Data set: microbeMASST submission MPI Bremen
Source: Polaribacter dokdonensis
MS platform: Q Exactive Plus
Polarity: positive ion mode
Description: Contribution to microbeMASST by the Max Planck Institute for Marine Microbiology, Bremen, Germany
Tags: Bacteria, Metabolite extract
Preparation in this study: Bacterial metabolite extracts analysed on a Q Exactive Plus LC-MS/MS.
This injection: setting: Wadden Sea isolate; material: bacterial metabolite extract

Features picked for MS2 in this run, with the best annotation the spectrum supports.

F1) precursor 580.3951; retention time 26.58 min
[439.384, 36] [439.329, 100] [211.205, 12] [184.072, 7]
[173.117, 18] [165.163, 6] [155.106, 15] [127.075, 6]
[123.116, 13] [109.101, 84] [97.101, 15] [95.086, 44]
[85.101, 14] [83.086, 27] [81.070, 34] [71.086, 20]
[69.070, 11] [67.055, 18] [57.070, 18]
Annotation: Ion formula C29H59NO8P+; adduct and structure open. Likely class: Glycerophospholipids.
Fragment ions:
  439.329: C25H45NO5+•
  211.205: C14H27O+
  184.072: C5H15NO4P+
  173.117: C9H17O3+
  165.163: C12H21+
  155.106: C9H15O2+
  127.075: C7H11O2+
  123.116: C9H15+
  109.101: C8H13+
  97.101: C7H13+
  95.086: C7H11+
  85.101: C6H13+
  83.086: C6H11+
  81.070: C6H9+
  71.086: C5H11+
  69.070: C5H9+
  67.055: C5H7+
  57.070: C4H9+

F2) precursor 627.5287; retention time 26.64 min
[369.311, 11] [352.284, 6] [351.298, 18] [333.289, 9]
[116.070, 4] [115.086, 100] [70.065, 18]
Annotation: Ion C36H71N2O6+, likely [M+H]+ of C36H70N2O6; structure open. Likely class: Carboxylic acids and derivatives.
Fragment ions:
  369.311: C21H41N2O3+
  352.284: C21H38NO3+
  333.289: C21H37N2O+
  116.070: C5H10NO2+
  115.086: C5H11N2O+
  70.065: C4H8N+

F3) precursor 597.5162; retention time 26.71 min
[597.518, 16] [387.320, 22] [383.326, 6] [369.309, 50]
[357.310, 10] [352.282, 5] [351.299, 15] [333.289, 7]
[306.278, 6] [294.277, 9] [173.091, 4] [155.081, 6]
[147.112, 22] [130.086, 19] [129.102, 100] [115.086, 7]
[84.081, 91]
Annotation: Ion C35H69N2O5+, likely [M+H]+ of C35H68N2O5; structure open. Likely class: Carboxylic acids and derivatives.
Fragment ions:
  597.518: precursor
  387.320: C21H43N2O4+
  383.326: C22H43N2O3+
  369.309: C21H41N2O3+
  357.310: C20H41N2O3+
  351.299: C21H39N2O2+
  306.278: C20H36NO+
  173.091: C7H13N2O3+
  155.081: C7H11N2O2+
  147.112: C6H15N2O2+
  130.086: C6H12NO2+
  129.102: C6H13N2O+
  115.086: C5H11N2O+
  84.081: C5H10N+

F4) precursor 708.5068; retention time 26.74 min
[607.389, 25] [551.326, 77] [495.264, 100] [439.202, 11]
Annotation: No confident match or formula.

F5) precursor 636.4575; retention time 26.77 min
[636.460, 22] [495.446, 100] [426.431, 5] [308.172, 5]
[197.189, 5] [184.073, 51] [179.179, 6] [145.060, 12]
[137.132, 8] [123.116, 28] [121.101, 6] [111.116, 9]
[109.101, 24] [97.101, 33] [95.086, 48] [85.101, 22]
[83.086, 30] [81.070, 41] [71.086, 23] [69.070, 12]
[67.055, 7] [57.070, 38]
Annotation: phosphatidylcholine; PC 25:0; C33H66NO8P; [M+H]+.
Fragment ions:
  636.460: precursor
  426.431: C27H56NO2+
  197.189: C13H25O+
  184.073: C5H15NO4P+
  179.179: C13H23+
  137.132: C10H17+
  123.116: C9H15+
  121.101: C9H13+
  111.116: C8H15+
  109.101: C8H13+
  97.101: C7H13+
  95.086: C7H11+
  85.101: C6H13+
  83.086: C6H11+
  81.070: C6H9+
  71.086: C5H11+
  69.070: C5H9+
  67.055: C5H7+
  57.070: C4H9+

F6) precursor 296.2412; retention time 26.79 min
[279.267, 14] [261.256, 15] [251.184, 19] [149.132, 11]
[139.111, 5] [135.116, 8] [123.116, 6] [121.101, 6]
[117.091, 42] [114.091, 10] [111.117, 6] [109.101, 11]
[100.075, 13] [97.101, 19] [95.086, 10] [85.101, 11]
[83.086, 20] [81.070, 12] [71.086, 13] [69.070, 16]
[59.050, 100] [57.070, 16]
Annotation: Ion C14H34NO5+, likely [M+NH4]+ of C14H30O5; structure open. Likely class: Organooxygen compounds.
Fragment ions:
  149.132: C11H17+ (C3H17NO5 lost)
  139.111: C9H15O+ (C5H19NO4 lost)
  123.116: C9H15+ (C5H19NO5 lost)
  121.101: C9H13+ (C5H21NO5 lost)
  117.091: C6H13O2+ (C8H21NO3 lost)
  111.117: C8H15+ (C6H19NO5 lost)
  109.101: C8H13+ (C6H21NO5 lost)
  97.101: C7H13+ (C7H21NO5 lost)
  95.086: C7H11+
  85.101: C6H13+
  83.086: C6H11+
  81.070: C6H9+
  71.086: C5H11+
  69.070: C5H9+
  59.050: C3H7O+
  57.070: C4H9+

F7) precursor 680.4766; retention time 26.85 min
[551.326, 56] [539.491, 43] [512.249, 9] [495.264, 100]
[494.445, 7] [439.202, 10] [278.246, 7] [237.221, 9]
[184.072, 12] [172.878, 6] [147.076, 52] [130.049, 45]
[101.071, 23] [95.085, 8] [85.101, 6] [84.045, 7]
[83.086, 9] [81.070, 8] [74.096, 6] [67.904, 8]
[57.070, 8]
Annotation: Ion formula C42H67NO4P+; adduct and structure open. This ion alone may not settle the call.
Fragment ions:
  551.326: C34H48O4P+ (C8H19N lost)
  495.264: C30H40O4P+ (C12H27N lost)
  439.202: C26H32O4P+
  237.221: C16H29O+
  184.072: C5H15NO4P+
  95.085: C7H11+
  85.101: C6H13+
  83.086: C6H11+
  81.070: C6H9+
  57.070: C4H9+

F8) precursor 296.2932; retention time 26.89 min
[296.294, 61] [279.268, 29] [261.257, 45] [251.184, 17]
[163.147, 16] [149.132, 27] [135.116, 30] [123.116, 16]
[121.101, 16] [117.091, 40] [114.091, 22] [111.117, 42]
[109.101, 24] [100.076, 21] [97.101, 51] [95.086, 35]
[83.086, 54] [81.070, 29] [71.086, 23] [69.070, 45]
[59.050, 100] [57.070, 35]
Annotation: Level 3: related to FA 22:1 amide, with -C3H6 (-42.0470 Da). Ion C19H38NO+, neutral C19H37NO. Suggests C3H6 fewer (shorter chain). Treat the relationship as a lead only.
Fragment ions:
  296.294: precursor
  279.268: C19H35O+ (NH3 lost)
  261.257: C19H33+ (H2O + NH3 lost)
  149.132: C11H17+ (C8H21NO lost)
  135.116: C10H15+ (C9H23NO lost)
  123.116: C9H15+ (C10H23NO lost)
  121.101: C9H13+ (C10H25NO lost)
  114.091: C6H12NO+ (C13H26 lost)
  111.117: C8H15+ (C11H23NO lost)
  109.101: C8H13+ (C11H25NO lost)
  100.076: C5H10NO+ (C14H28 lost)
  97.101: C7H13+ (C12H25NO lost)
  95.086: C7H11+
  83.086: C6H11+
  81.070: C6H9+
  71.086: C5H11+
  69.070: C5H9+
  57.070: C4H9+

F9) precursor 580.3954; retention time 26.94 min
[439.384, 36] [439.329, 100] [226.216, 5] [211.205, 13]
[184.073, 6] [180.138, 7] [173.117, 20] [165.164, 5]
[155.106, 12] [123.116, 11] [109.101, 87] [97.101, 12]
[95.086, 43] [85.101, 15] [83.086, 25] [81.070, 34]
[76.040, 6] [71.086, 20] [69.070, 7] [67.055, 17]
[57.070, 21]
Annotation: Ion formula C29H59NO8P+; adduct and structure open. Likely class: Glycerophospholipids.
Fragment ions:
  439.329: C25H45NO5+•
  226.216: C14H28NO+
  211.205: C14H27O+
  184.073: C5H15NO4P+
  180.138: C11H18NO+
  173.117: C9H17O3+
  165.164: C12H21+
  155.106: C9H15O2+
  123.116: C9H15+
  109.101: C8H13+
  97.101: C7H13+
  95.086: C7H11+
  85.101: C6H13+
  83.086: C6H11+
  81.070: C6H9+
  76.040: C2H6NO2+
  71.086: C5H11+
  69.070: C5H9+
  67.055: C5H7+
  57.070: C4H9+
